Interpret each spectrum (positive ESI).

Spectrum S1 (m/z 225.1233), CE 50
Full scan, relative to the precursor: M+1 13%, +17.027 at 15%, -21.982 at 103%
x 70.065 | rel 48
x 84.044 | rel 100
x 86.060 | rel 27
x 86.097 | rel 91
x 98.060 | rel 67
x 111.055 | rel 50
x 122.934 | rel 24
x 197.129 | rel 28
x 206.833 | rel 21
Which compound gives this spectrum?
Ion formula C11H17N2O3+; adduct and structure open. RT = 19.3 min.
Fragment ions: 197.129 = C10H17N2O2+ (CO lost); 111.055 = C5H7N2O+; 98.060 = C5H8NO+; 86.097 = C5H12N+; 86.060 = C4H8NO+; 84.044 = C4H6NO+; 70.065 = C4H8N+

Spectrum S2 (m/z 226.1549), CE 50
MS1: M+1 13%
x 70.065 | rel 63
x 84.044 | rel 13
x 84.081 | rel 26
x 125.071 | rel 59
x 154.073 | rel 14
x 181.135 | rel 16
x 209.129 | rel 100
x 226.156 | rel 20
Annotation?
Ion formula C11H20N3O2+; adduct and structure open. RT = 19.3 min.
Fragment ions: 226.156 = C11H20N3O2+ precursor; 209.129 = C11H17N2O2+ (NH3 lost); 154.073 = C7H10N2O2+•; 125.071 = C6H9N2O+; 84.081 = C5H10N+; 84.044 = C4H6NO+; 70.065 = C4H8N+

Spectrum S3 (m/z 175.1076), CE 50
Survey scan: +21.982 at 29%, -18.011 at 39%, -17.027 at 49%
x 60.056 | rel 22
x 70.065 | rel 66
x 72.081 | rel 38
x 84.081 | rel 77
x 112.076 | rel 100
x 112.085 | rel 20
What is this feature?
Ion formula C7H15N2O3+; adduct and structure open. RT = 19.3 min.
Possible structures for C7H14N2O3 [M+H]+ (probability): N-epsilon-Formyl-L-lysine, NC(CCCCNC=O)C(=O)O 20%; not listed 80%
Fragment ions: 112.076 = C6H10NO+ (CH5NO2 lost); 84.081 = C5H10N+ (C2H5NO3 lost); 72.081 = C4H10N+; 70.065 = C4H8N+

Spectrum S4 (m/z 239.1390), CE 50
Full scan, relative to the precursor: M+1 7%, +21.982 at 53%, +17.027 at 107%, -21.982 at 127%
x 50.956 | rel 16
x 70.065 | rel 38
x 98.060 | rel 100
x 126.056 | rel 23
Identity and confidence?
Ion formula C12H19N2O3+; adduct and structure open. RT = 19.3 min.
Possible structures for C12H18N2O3 [M+H]+ (probability): O=C1CCCN1CC(=O)N1CC(O)(C2CC2)C1 14%; not listed 86%
Fragment ions: 126.056 = C6H8NO2+; 98.060 = C5H8NO+; 70.065 = C4H8N+

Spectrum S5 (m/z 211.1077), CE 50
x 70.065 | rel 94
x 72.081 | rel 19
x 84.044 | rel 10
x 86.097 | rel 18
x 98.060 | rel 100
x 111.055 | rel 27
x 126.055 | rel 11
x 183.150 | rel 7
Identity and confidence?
Ion formula C10H15N2O3+; adduct and structure open. RT = 19.3 min.
Possible structures for C10H14N2O3 [M+H]+ (probability): Cyclic-Pro-hyp, O=C1C2CC(O)CN2C(=O)C2CCCN12 10%; not listed 90%
Fragment ions: 126.055 = C6H8NO2+ (C4H7NO lost); 111.055 = C5H7N2O+; 98.060 = C5H8NO+; 86.097 = C5H12N+; 84.044 = C4H6NO+; 72.081 = C4H10N+; 70.065 = C4H8N+

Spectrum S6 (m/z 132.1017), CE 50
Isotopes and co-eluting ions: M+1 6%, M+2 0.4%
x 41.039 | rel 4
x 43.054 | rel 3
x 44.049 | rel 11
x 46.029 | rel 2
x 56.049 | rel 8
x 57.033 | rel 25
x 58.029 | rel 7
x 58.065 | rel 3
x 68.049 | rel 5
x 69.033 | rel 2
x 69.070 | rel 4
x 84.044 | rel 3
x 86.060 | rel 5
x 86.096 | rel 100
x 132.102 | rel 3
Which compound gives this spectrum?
Level 3: C6H13NO2 | [M+H]+ | Leucine or isomer | CC(C)CC(N)C(=O)O. RT = 19.3 min.
Fragment ions: 132.102 = C6H14NO2+ precursor; 86.096 = C5H12N+ (CH2O2 lost); 69.070 = C5H9+ (CH5NO2 lost); 44.049 = C2H6N+ (C4H8O2 lost); 43.054 = C3H7+ (C3H7NO2 lost); 41.039 = C3H5+ (C3H9NO2 lost)

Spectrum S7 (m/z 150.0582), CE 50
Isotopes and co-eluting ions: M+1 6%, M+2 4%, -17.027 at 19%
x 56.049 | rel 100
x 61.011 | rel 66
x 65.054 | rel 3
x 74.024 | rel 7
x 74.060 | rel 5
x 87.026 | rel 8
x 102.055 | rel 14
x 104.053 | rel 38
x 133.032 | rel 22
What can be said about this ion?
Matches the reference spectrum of Methionine. Formula C5H11NO2S, ion [M+H]+, structure CSCCC(N)C(=O)O. RT = 19.3 min.
Fragment ions: 133.032 = C5H9O2S+ (NH3 lost); 104.053 = C4H10NS+ (CH2O2 lost); 102.055 = C4H8NO2+ (CH4S lost); 87.026 = C4H7S+ (CH5NO2 lost); 74.060 = C3H8NO+ (C2H4OS lost); 74.024 = C2H4NO2+ (C3H8S lost); 61.011 = C2H5S+ (C3H7NO2 lost); 56.049 = C3H6N+ (C2H6O2S lost)

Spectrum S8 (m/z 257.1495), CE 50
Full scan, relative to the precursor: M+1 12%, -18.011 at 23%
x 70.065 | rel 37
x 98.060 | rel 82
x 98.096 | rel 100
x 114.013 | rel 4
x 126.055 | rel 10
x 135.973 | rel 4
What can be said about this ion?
Likely formula C12H20N2O4 ([M+H]+, ion C12H21N2O4+). RT = 19.3 min.
Possible structures for C12H20N2O4 [M+H]+ (probability): CCC(C)C(NC(=O)CN1CCCC1=O)C(=O)O 10%; CC(C)CC(NC(=O)C1CCCN1C=O)C(=O)O (in silico) 6%; CCC(C)C(NC(=O)C1CCCN1C=O)C(=O)O (in silico) 5%; CC(C)CC(NC(=O)CN1CCCC1=O)C(=O)O 3%; not listed 76%
Fragment ions: 126.055 = C6H8NO2+; 98.096 = C6H12N+; 98.060 = C5H8NO+; 70.065 = C4H8N+

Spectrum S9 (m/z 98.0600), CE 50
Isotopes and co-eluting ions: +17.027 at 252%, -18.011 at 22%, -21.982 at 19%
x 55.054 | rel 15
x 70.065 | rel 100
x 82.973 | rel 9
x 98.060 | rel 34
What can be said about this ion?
Ion formula C5H8NO+; adduct and structure open. RT = 19.4 min.
Fragment ions: 98.060 = C5H8NO+ precursor; 70.065 = C4H8N+ (CO lost); 55.054 = C4H7+ (HNCO lost)

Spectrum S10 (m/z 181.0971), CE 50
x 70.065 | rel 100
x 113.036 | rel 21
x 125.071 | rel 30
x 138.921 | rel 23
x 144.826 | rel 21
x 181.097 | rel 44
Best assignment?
Ion formula C9H13N2O2+; adduct and structure open. RT = 19.4 min.
Fragment ions: 181.097 = C9H13N2O2+ precursor; 125.071 = C6H9N2O+ (C3H4O lost); 70.065 = C4H8N+

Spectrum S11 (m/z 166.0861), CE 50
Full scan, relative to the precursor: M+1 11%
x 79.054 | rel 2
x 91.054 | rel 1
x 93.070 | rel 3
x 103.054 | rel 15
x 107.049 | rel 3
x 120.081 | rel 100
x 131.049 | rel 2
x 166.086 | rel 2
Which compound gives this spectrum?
Putatively Phenylalanine (C9H11NO2, [M+H]+): O=C(O)C(N)Cc1ccccc1. RT = 19.4 min.
Fragment ions: 166.086 = C9H12NO2+ precursor; 131.049 = C9H7O+ (H2O + NH3 lost); 120.081 = C8H10N+ (CH2O2 lost); 107.049 = C7H7O+ (C2H5NO lost); 103.054 = C8H7+ (CH5NO2 lost); 93.070 = C7H9+ (C2H3NO2 lost); 91.054 = C7H7+ (C2H5NO2 lost); 79.054 = C6H7+ (C3H5NO2 lost)

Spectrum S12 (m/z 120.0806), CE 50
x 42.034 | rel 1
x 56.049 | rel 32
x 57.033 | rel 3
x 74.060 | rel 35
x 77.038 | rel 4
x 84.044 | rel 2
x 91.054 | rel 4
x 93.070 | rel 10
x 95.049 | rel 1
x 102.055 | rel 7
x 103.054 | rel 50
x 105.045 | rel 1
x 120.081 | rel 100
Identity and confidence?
Ion formula C8H10N+; adduct and structure open. May be an in-source fragment. RT = 19.4 min.
Fragment ions: 120.081 = C8H10N+ precursor; 103.054 = C8H7+ (NH3 lost); 93.070 = C7H9+ (HCN lost); 91.054 = C7H7+ (CH3N lost); 77.038 = C6H5+ (C2H5N lost); 56.049 = C3H6N+ (C5H4 lost)

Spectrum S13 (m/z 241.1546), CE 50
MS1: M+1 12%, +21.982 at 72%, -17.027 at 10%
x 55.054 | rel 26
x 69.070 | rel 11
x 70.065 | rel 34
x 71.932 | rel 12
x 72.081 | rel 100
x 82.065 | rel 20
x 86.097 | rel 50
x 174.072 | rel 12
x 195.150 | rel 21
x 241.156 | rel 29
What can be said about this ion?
Ion formula C12H21N2O3+; adduct and structure open. RT = 19.4 min.
Fragment ions: 241.156 = C12H21N2O3+ precursor; 195.150 = C11H19N2O+ (CH2O2 lost); 86.097 = C5H12N+; 82.065 = C5H8N+; 72.081 = C4H10N+; 70.065 = C4H8N+; 69.070 = C5H9+; 55.054 = C4H7+

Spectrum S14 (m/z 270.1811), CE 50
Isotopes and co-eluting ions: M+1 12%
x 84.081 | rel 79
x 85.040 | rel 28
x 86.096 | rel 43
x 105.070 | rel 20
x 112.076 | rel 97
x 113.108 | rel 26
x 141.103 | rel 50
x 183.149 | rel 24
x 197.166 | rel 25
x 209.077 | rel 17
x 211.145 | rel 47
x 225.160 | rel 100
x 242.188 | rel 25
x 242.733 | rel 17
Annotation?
Ion formula C13H24N3O3+; adduct and structure open. RT = 19.4 min.
Fragment ions: 225.160 = C12H21N2O2+ (CH3NO lost); 211.145 = C11H19N2O2+ (C2H5NO lost); 183.149 = C10H19N2O+ (C3H5NO2 lost); 141.103 = C7H13N2O+; 113.108 = C6H13N2+; 112.076 = C6H10NO+; 105.070 = C8H9+; 86.096 = C5H12N+; 85.040 = C3H5N2O+; 84.081 = C5H10N+

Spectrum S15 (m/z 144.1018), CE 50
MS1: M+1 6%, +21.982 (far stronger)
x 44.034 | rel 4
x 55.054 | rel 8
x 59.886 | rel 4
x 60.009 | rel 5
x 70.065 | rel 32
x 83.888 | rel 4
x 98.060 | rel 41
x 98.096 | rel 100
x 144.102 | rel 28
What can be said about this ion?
Ion formula C7H14NO2+; adduct and structure open. RT = 19.4 min.
Fragment ions: 144.102 = C7H14NO2+ precursor; 98.096 = C6H12N+ (CH2O2 lost); 98.060 = C5H8NO+ (C2H6O lost); 70.065 = C4H8N+ (C3H6O2 lost); 55.054 = C4H7+ (C3H7NO2 lost)

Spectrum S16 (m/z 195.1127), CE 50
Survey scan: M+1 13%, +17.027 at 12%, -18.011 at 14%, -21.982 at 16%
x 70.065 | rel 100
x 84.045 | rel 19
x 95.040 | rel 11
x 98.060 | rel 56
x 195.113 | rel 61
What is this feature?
Ion formula C10H15N2O2+; adduct and structure open. RT = 19.4 min.
Fragment ions: 195.113 = C10H15N2O2+ precursor; 98.060 = C5H8NO+ (C5H7NO lost); 84.045 = C4H6NO+; 70.065 = C4H8N+

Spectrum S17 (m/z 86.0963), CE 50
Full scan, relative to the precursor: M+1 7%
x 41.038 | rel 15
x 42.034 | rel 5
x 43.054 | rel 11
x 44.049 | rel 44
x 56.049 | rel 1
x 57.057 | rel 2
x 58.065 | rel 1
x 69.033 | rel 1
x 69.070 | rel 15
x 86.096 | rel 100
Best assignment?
Ion formula C5H12N+; adduct and structure open. RT = 19.4 min.
Fragment ions: 86.096 = C5H12N+ precursor; 69.070 = C5H9+ (NH3 lost); 44.049 = C2H6N+ (C3H6 lost); 43.054 = C3H7+ (C2H5N lost); 42.034 = C2H4N+ (C3H8 lost); 41.038 = C3H5+ (C2H7N lost)

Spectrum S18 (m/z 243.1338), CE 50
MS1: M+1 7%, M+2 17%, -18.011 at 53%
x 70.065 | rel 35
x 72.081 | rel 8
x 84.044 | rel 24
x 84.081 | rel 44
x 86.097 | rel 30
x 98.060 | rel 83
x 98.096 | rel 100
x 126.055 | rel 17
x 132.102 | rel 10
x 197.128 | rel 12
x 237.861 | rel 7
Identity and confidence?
Ion formula C11H19N2O4+; adduct and structure open. RT = 19.4 min.
Fragment ions: 197.128 = C10H17N2O2+ (CH2O2 lost); 132.102 = C6H14NO2+; 126.055 = C6H8NO2+; 98.096 = C6H12N+; 98.060 = C5H8NO+; 86.097 = C5H12N+; 84.081 = C5H10N+; 84.044 = C4H6NO+; 72.081 = C4H10N+; 70.065 = C4H8N+

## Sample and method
Species: Escherichia coli
Instrument: Thermo Orbitrap Exploris 240
Dose: 4x MIC
Material: culture supernatant
Strain: clinical isolate
Time: 0 h
Data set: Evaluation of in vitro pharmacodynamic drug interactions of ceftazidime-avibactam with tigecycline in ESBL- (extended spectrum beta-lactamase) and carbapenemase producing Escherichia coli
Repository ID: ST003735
